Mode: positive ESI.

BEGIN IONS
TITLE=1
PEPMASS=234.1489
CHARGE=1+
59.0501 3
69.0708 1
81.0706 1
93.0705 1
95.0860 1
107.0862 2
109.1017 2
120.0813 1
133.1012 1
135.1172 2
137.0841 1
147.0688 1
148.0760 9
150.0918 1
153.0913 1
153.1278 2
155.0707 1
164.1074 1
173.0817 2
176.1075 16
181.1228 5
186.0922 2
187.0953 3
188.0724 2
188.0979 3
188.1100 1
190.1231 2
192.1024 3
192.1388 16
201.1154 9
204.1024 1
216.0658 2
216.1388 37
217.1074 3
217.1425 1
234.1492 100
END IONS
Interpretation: Composition C14H20NO2+; not identified further. Observed at 660 s.
Assigned peaks: 234.1492 precursor | 216.1388 C14H18NO+ (loss of H2O) | 201.1154 C13H15NO+• | 192.1388 C12H18NO+ (loss of C2H2O) | 192.1024 C11H14NO2+ (loss of C3H6) | 190.1231 C12H16NO+ (loss of C2H4O) | 186.0922 C12H12NO+ (loss of C2H8O) | 181.1228 C11H17O2+ (loss of C3H3N) | 176.1075 C11H14NO+ (loss of C3H6O) | 153.1278 C10H17O+ (loss of C4H3NO) | 150.0918 C9H12NO+ (loss of C5H8O) | 148.0760 C9H10NO+ (loss of C5H10O) | 135.1172 C10H15+ (loss of C4H5NO2) | 109.1017 C8H13+ | 107.0862 C8H11+ | 81.0706 C6H9+ | 59.0501 C3H7O+

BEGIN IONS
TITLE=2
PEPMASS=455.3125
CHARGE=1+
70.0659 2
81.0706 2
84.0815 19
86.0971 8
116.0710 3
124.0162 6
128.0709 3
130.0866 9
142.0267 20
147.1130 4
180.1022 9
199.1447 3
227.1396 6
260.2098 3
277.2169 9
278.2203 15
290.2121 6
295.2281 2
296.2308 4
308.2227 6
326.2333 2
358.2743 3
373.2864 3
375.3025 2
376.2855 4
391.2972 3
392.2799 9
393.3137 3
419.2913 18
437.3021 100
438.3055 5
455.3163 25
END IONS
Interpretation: Likely formula C24H42N2O6 ([M+H]+, ion C24H43N2O6+). Observed at 661 s.
Assigned peaks: 455.3163 precursor | 437.3021 C24H41N2O5+ (loss of H2O) | 419.2913 C24H39N2O4+ (loss of 2 H2O) | 392.2799 C23H38NO4+ (loss of CH5NO2) | 308.2227 C18H30NO3+ | 290.2121 C18H28NO2+ | 277.2169 C18H29O2+ | 227.1396 C11H19N2O3+ | 180.1022 C10H14NO2+ | 142.0267 C6H6O4+• | 130.0866 C6H12NO2+ | 86.0971 C5H12N+ | 84.0815 C5H10N+

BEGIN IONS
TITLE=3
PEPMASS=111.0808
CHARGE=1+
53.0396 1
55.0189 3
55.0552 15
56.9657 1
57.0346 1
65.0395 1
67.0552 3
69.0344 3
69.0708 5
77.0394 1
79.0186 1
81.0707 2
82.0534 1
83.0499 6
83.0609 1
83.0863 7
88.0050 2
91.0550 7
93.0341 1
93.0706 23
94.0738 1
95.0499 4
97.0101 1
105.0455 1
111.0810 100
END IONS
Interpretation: Composition C7H11O+; not identified further. Observed at 661 s.
Assigned peaks: 111.0810 precursor | 95.0499 C6H7O+ (loss of CH4) | 93.0706 C7H9+ (loss of H2O) | 83.0863 C6H11+ (loss of CO) | 83.0499 C5H7O+ (loss of C2H4) | 81.0707 C6H9+ (loss of CH2O) | 69.0708 C5H9+ (loss of C2H2O) | 69.0344 C4H5O+ (loss of C3H6) | 67.0552 C5H7+ (loss of C2H4O) | 55.0552 C4H7+ (loss of C3H4O) | 55.0189 C3H3O+ (loss of C4H8)

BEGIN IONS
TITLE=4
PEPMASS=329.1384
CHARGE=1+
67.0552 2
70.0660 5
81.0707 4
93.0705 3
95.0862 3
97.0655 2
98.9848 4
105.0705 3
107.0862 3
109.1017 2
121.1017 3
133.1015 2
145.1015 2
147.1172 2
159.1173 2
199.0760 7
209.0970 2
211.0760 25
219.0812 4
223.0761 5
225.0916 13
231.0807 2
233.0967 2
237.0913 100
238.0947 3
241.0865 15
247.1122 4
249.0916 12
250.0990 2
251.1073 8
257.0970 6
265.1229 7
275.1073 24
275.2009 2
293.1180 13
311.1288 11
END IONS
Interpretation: Composition C19H21O5+; not identified further. Observed at 661 s.
Assigned peaks: 311.1288 C19H19O4+ (loss of H2O) | 293.1180 C19H17O3+ (loss of 2 H2O) | 275.1073 C19H15O2+ (loss of 3 H2O) | 265.1229 C18H17O2+ (loss of CH2O2 + H2O) | 257.0970 C19H13O+ (loss of H8O4) | 251.1073 C17H15O2+ (loss of C2H6O3) | 249.0916 C17H13O2+ (loss of C2H8O3) | 241.0865 C15H13O3+ (loss of C4H8O2) | 237.0913 C16H13O2+ (loss of C3H8O3) | 225.0916 C15H13O2+ | 223.0761 C15H11O2+ | 219.0812 C16H11O+ | 211.0760 C14H11O2+ | 199.0760 C13H11O2+

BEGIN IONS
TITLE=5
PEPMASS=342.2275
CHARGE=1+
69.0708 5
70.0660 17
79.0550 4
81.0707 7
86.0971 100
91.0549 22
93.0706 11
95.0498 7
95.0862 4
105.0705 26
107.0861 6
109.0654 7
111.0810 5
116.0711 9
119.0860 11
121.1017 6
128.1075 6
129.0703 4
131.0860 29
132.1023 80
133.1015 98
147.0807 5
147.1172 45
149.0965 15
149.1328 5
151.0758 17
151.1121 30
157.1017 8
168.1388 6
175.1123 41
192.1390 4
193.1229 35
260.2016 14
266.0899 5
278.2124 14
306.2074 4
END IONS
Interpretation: Likely formula C18H31NO5 ([M+H]+, ion C18H32NO5+). Observed at 661 s.
Assigned peaks: 278.2124 C17H28NO2+ (loss of CH2O2 + H2O) | 260.2016 C17H26NO+ (loss of CH6O4) | 193.1229 C12H17O2+ | 192.1390 C12H18NO+ | 175.1123 C12H15O+ | 168.1388 C10H18NO+ | 157.1017 C12H13+ | 151.1121 C10H15O+ | 151.0758 C9H11O2+ | 149.1328 C11H17+ | 149.0965 C10H13O+ | 147.1172 C11H15+ | 147.0807 C10H11O+ | 133.1015 C10H13+ | 132.1023 C6H14NO2+ | 131.0860 C10H11+ | 128.1075 C7H14NO+ | 121.1017 C9H13+ | 119.0860 C9H11+ | 116.0711 C5H10NO2+ | 111.0810 C7H11O+ | 109.0654 C7H9O+ | 107.0861 C8H11+ | 105.0705 C8H9+ | 95.0498 C6H7O+ | 93.0706 C7H9+ | 91.0549 C7H7+ | 86.0971 C5H12N+ | 81.0707 C6H9+ | 79.0550 C6H7+ | 70.0660 C4H8N+ | 69.0708 C5H9+

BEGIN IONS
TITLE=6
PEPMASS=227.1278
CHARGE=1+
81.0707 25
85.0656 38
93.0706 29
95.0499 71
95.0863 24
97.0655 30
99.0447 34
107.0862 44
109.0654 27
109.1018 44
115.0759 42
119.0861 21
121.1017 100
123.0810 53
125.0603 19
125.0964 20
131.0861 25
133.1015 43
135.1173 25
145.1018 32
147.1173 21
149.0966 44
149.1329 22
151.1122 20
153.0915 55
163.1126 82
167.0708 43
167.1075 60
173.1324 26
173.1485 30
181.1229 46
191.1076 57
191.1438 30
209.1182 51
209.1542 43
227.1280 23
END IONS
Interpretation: Composition C12H19O4+; not identified further. Observed at 661 s.
Assigned peaks: 227.1280 precursor | 209.1182 C12H17O3+ (loss of H2O) | 191.1076 C12H15O2+ (loss of 2 H2O) | 181.1229 C11H17O2+ (loss of CH2O2) | 167.1075 C10H15O2+ (loss of C2H4O2) | 167.0708 C9H11O3+ (loss of C3H8O) | 163.1126 C11H15O+ (loss of CH2O2 + H2O) | 153.0915 C9H13O2+ (loss of C3H6O2) | 151.1122 C10H15O+ (loss of C2H4O3) | 149.1329 C11H17+ (loss of CH2O4) | 149.0966 C10H13O+ (loss of C2H6O3) | 147.1173 C11H15+ (loss of CH4O4) | 145.1018 C11H13+ (loss of CH6O4) | 135.1173 C10H15+ (loss of C2H4O4) | 133.1015 C10H13+ (loss of C2H6O4) | 131.0861 C10H11+ (loss of C2H8O4) | 125.0964 C8H13O+ | 125.0603 C7H9O2+ | 123.0810 C8H11O+ | 121.1017 C9H13+ | 119.0861 C9H11+ | 115.0759 C6H11O2+ | 109.1018 C8H13+ | 109.0654 C7H9O+ | 107.0862 C8H11+ | 99.0447 C5H7O2+ | 97.0655 C6H9O+ | 95.0863 C7H11+ | 95.0499 C6H7O+ | 93.0706 C7H9+ | 85.0656 C5H9O+ | 81.0707 C6H9+

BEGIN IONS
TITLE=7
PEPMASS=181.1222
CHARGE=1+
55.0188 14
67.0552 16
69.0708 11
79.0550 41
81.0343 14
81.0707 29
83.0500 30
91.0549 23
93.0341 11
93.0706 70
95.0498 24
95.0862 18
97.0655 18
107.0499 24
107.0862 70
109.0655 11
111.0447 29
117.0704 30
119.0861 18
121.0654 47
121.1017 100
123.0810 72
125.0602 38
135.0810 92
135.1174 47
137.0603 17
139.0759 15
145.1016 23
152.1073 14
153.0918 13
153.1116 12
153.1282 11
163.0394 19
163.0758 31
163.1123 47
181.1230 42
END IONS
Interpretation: Composition C11H17O2+; not identified further. Observed at 662 s.
Assigned peaks: 181.1230 precursor | 163.1123 C11H15O+ (loss of H2O) | 153.1282 C10H17O+ (loss of CO) | 153.0918 C9H13O2+ (loss of C2H4) | 145.1016 C11H13+ (loss of 2 H2O) | 139.0759 C8H11O2+ (loss of C3H6) | 137.0603 C8H9O2+ (loss of C3H8) | 135.1174 C10H15+ (loss of CH2O2) | 135.0810 C9H11O+ (loss of C2H6O) | 125.0602 C7H9O2+ (loss of C4H8) | 123.0810 C8H11O+ (loss of C3H6O) | 121.1017 C9H13+ (loss of C2H4O2) | 121.0654 C8H9O+ (loss of C3H8O) | 119.0861 C9H11+ (loss of C2H6O2) | 117.0704 C9H9+ (loss of C2H8O2) | 111.0447 C6H7O2+ (loss of C5H10) | 109.0655 C7H9O+ (loss of C4H8O) | 107.0862 C8H11+ (loss of C3H6O2) | 107.0499 C7H7O+ (loss of C4H10O) | 97.0655 C6H9O+ (loss of C5H8O) | 95.0862 C7H11+ (loss of C4H6O2) | 95.0498 C6H7O+ (loss of C5H10O) | 93.0706 C7H9+ (loss of C4H8O2) | 93.0341 C6H5O+ (loss of C5H12O) | 91.0549 C7H7+ (loss of C4H10O2) | 83.0500 C5H7O+ (loss of C6H10O) | 81.0707 C6H9+ | 81.0343 C5H5O+ | 79.0550 C6H7+ | 69.0708 C5H9+ | 67.0552 C5H7+ | 55.0188 C3H3O+

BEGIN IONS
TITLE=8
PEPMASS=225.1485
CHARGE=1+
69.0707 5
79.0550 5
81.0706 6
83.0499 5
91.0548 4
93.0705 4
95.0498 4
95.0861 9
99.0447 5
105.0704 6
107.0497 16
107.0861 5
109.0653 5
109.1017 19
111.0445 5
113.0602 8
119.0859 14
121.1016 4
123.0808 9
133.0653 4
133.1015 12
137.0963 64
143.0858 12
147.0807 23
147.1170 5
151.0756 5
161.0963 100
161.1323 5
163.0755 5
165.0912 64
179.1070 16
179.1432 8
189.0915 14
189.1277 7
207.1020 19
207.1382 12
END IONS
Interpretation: Composition C13H21O3+; not identified further. Observed at 662 s.
Assigned peaks: 207.1382 C13H19O2+ (loss of H2O) | 189.1277 C13H17O+ (loss of 2 H2O) | 179.1432 C12H19O+ (loss of CH2O2) | 179.1070 C11H15O2+ (loss of C2H6O) | 165.0912 C10H13O2+ (loss of C3H8O) | 163.0755 C10H11O2+ (loss of C3H10O) | 161.1323 C12H17+ (loss of CH2O2 + H2O) | 161.0963 C11H13O+ (loss of C2H8O2) | 151.0756 C9H11O2+ (loss of C4H10O) | 147.1170 C11H15+ (loss of C2H6O3) | 147.0807 C10H11O+ (loss of C3H10O2) | 143.0858 C11H11+ (loss of C2H10O3) | 137.0963 C9H13O+ (loss of C4H8O2) | 133.1015 C10H13+ (loss of C3H8O3) | 123.0808 C8H11O+ | 121.1016 C9H13+ | 119.0859 C9H11+ | 113.0602 C6H9O2+ | 111.0445 C6H7O2+ | 109.1017 C8H13+ | 109.0653 C7H9O+ | 107.0861 C8H11+ | 107.0497 C7H7O+ | 105.0704 C8H9+ | 99.0447 C5H7O2+ | 95.0861 C7H11+ | 91.0548 C7H7+ | 83.0499 C5H7O+ | 81.0706 C6H9+ | 79.0550 C6H7+ | 69.0707 C5H9+

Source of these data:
Organism: Mus musculus
Instrument: Q-Exactive
Study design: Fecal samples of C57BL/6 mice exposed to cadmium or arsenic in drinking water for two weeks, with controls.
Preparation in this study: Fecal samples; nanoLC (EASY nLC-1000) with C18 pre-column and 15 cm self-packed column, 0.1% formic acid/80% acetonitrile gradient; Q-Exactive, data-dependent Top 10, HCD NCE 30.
Sample: medium: drinking water; strain: C57BL/6; method: nanoLC Q-Exactive positive DDA; material: feces; time: 2 weeks exposure
Dataset: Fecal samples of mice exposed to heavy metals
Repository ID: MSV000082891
